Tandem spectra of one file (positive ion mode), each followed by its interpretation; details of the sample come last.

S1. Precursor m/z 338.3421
81.070,25 C6H9+;
83.086,40 C6H11+;
85.101,12 C6H13+;
93.070,9 C7H9+;
95.086,32 C7H11+;
97.065,11 C6H9O+;
97.101,44 C7H13+;
100.076,11 C5H10NO+;
107.086,15 C8H11+;
109.101,22 C8H13+;
111.080,14 C7H11O+;
111.117,22 C8H15+;
114.092,16 C6H12NO+;
121.101,22 C9H13+;
123.117,12 C9H15+;
125.096,9 C8H13O+;
125.133,10 C9H17+;
128.107,8 C7H14NO+;
135.117,24 C10H15+;
139.112,7 C9H15O+;
142.123,6 C8H16NO+;
149.133,19 C11H17+;
153.127,6 C10H17O+;
156.139,4 C9H18NO+;
163.148,8 C12H19+;
303.304,29 C22H39+ (H2O + NH3 lost);
321.315,39 C22H41O+ (NH3 lost);
338.342,100 C22H44NO+ precursor
-> The ion is C22H44NO+. Likely class: Fatty Acyls. May be an in-source fragment. RT 6.2 min.

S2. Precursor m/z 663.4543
327.078,22;
383.141,32 C22H24O4P+;
439.203,52 C26H32O4P+;
495.266,100 C30H40O4P+;
522.461,5;
551.329,45 C34H48O4P+;
607.392,31 C38H56O4P+ (C4H8 lost);
663.453,6 C42H64O4P+ precursor
-> Putatively Tris(2,4-di-tert-butylphenyl)phosphate (C42H63O4P, [M+H]+): CC(C)(C)c1ccc(OP(=O)(Oc2ccc(C(C)(C)C)cc2C(C)(C)C)Oc2ccc(C(C)(C)C)cc2C(C)(C)C)c(C(C)(C)C)c1. (Organic phosphoric acids and derivatives). RT 7.7 min.

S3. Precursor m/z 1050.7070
84.045,20 C4H6NO+;
86.097,100 C5H12N+;
100.037,3;
102.055,8 C4H8NO2+;
130.050,6 C5H8NO3+;
132.102,3;
148.150,3;
170.119,4;
183.112,4;
199.181,39 C11H23N2O+;
201.123,18 C9H17N2O3+;
227.175,27 C12H23N2O2+;
229.119,16;
296.198,4;
311.195,4;
342.204,8 C17H24N7O+;
352.250,7 C21H30N5+;
370.258,18 C20H36NO5+;
455.286,14;
483.341,5;
488.439,4;
557.655,4;
699.464,17;
738.019,4
-> Likely formula C54H95N7O13 ([M+H]+, ion C54H96N7O13+). Likely class: Peptidomimetics. RT 5.9 min.
Chance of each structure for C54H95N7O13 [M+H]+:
  CC(C)CCCCCCCCCC1CC(=O)NC(CCC(=O)O)C(=O)NC(CC(C)C)C(=O)NC(CC(C)C)C(=O)NC(CC(C)C)C(=O)NC(CC(=O)O)C(=O)NC(CC(C)C)C(=O)NC(CC(C)C)C(=O)O1 (in silico): 19%
  [Ile4,7]Surfactin, CCCCCCCCCCCCC1CC(=O)NC(CCC(=O)O)C(=O)NC(CC(C)C)C(=O)NC(CC(C)C)C(=O)NC(C(C)CC)C(=O)NC(CC(=O)O)C(=O)NC(CC(C)C)C(=O)NC(C(C)CC)C(=O)O1: 3%
  other: 78%

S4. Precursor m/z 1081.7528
84.045,16 C4H6NO+;
86.097,100 C5H12N+;
95.051,2;
102.055,10 C4H8NO2+;
130.050,3;
154.160,3;
161.903,2;
170.117,3;
183.112,8 C9H15N2O2+;
185.165,5 C10H21N2O+;
191.857,3;
199.180,30 C11H23N2O+;
201.124,19 C9H17N2O3+;
227.176,27 C12H23N2O2+;
229.119,11;
245.187,5;
283.202,5 C15H27N2O3+;
296.199,4;
328.188,15;
342.204,5;
352.249,10;
366.263,6;
370.259,10 C20H36NO5+;
384.275,5;
441.270,11;
596.427,4;
685.450,24;
785.744,3
-> Likely formula C55H97N7O13 ([M+NH4]+, ion C55H101N8O13+). Likely class: Peptidomimetics. RT 5.8 min.

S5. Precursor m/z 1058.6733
218.822,2;
267.170,2 C14H23N2O3+;
320.231,2 C16H31N3NaO2+;
332.125,2;
334.247,10 C17H33N3NaO2+;
389.289,4;
391.268,8;
405.285,20;
481.266,3;
495.281,15;
558.395,2;
596.436,3;
608.363,3;
615.761,2;
671.476,7;
721.458,2;
742.508,7;
814.495,8;
832.504,3;
1058.674,100 C53H93N7NaO13+ precursor
-> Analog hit: Surfactin B | CC(C)CCCCCCCCC1CC(=O)NC(CCC(=O)O)C(=O)NC(CC(C)C)C(=O)NC(CC(C)C)C(=O)NC(C(C)C)C(=O)NC(CC(=O)O)C(=O)NC(CC(C)C)C(=O)NC(CC(C)C)C(=O)O1 | [M+Na]+ | delta +14.0157 | +CH2. So [M+Na]+ of C53H93N7O13. The link is tentative. RT 5.7 min.

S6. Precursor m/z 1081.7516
84.045,12 C4H6NO+;
84.893,5;
86.097,100 C5H12N+;
102.055,7 C4H8NO2+;
130.050,8 C5H8NO3+;
183.112,8;
185.165,6 C10H21N2O+;
196.881,7;
199.180,28 C11H23N2O+;
201.123,22 C9H17N2O3+;
227.175,29 C12H23N2O2+;
229.118,8 C10H17N2O4+;
253.227,6 C15H29N2O+;
328.186,8 C15H26N3O5+;
342.204,8 C17H24N7O+;
370.260,23;
413.283,6;
441.269,7;
470.549,6;
473.701,6;
479.366,6;
483.339,8;
542.640,6;
685.446,28;
735.914,7
-> Likely formula C55H97N7O13 ([M+NH4]+, ion C55H101N8O13+). Likely class: Peptidomimetics. RT 5.9 min.

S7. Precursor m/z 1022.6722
84.045,22 C4H6NO+;
86.097,100 C5H12N+;
102.055,11 C4H8NO2+;
117.090,4;
123.849,5;
130.050,8 C5H8NO3+;
145.154,6;
185.165,25 C10H21N2O+;
199.180,23 C11H23N2O+;
201.124,26 C9H17N2O3+;
213.161,9 C11H21N2O2+;
227.176,18 C12H23N2O2+;
229.119,10;
231.169,8;
240.232,6;
282.178,6;
300.933,6;
328.187,24;
352.248,9;
356.246,7 C20H30N5O+;
370.259,29;
470.026,6;
671.434,30;
695.497,6
-> C52H91N7O13, [M+H]+: Surfactin B or an isomer (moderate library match). CC(C)CCCCCCCCC1CC(=O)NC(CCC(=O)O)C(=O)NC(CC(C)C)C(=O)NC(CC(C)C)C(=O)NC(C(C)C)C(=O)NC(CC(=O)O)C(=O)NC(CC(C)C)C(=O)NC(CC(C)C)C(=O)O1 Chain, branch and double-bond positions are not determined. (Organic acids and derivatives > Peptidomimetics). RT 5.8 min.

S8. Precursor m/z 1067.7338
84.045,20 C4H6NO+;
86.097,100 C5H12N+;
102.055,6 C4H8NO2+;
130.050,5 C5H8NO3+;
154.159,5 C10H20N+;
170.118,3;
183.112,12 C9H15N2O2+;
185.166,6 C10H21N2O+;
197.128,4;
199.181,35 C11H23N2O+;
200.165,4;
201.123,27 C9H17N2O3+;
213.160,3;
227.175,30 C12H23N2O2+;
229.119,14 C10H17N2O4+;
254.247,4 C16H32NO+;
283.202,4;
328.189,11 C16H22N7O+;
338.269,3;
352.248,5;
366.264,16;
370.259,4 C20H36NO5+;
384.274,12 C21H38NO5+;
395.268,9;
441.271,18;
610.439,3;
685.450,23;
923.634,3
-> [M+NH4]+ of C54H95N7O13: Surfactin D, CC(C)CCCCCCCCCCC1CC(=O)NC(CCC(=O)O)C(=O)NC(CC(C)C)C(=O)NC(CC(C)C)C(=O)NC(C(C)C)C(=O)NC(CC(=O)O)C(=O)NC(CC(C)C)C(=O)NC(CC(C)C)C(=O)O1, or an isomer much like it. Likely class: Peptidomimetics. RT 5.8 min.
Chance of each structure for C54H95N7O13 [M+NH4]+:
  Surfactin D, CC(C)CCCCCCCCCCC1CC(=O)NC(CCC(=O)O)C(=O)NC(CC(C)C)C(=O)NC(CC(C)C)C(=O)NC(C(C)C)C(=O)NC(CC(=O)O)C(=O)NC(CC(C)C)C(=O)NC(CC(C)C)C(=O)O1: 14%
  CCCCCCCCCCCCCC1CC(=O)NC(CCC(=O)O)C(=O)NC(CC(C)C)C(=O)NC(CC(C)C)C(=O)NC(C(C)C)C(=O)NC(CC(=O)O)C(=O)NC(CC(C)C)C(=O)NC(CC(C)C)C(=O)O1 (in silico): 4%
  other: 82%

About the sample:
Species: Bacillus subtilis
MS platform: Q Exactive
Medium: LB agar
Time: 24 h
Genotype: wild type
Data set: Pseud Bac timecourse 2
